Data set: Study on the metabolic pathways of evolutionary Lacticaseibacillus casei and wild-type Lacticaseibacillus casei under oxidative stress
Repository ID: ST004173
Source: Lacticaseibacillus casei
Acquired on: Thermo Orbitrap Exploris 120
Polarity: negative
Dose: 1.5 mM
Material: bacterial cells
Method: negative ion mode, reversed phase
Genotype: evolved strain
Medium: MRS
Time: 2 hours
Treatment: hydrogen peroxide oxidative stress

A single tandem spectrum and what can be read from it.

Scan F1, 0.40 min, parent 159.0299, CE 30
MAIN PEAKS (over 20%):
56.978 57.035 [C3H5O-] 59.014 [C2H3O2-] 97.066 99.009 [C4H3O3-] 112.124 115.076 129.019 [C5H5O4-]

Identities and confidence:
F1 (159.0299): The ion is C6H7O5-.
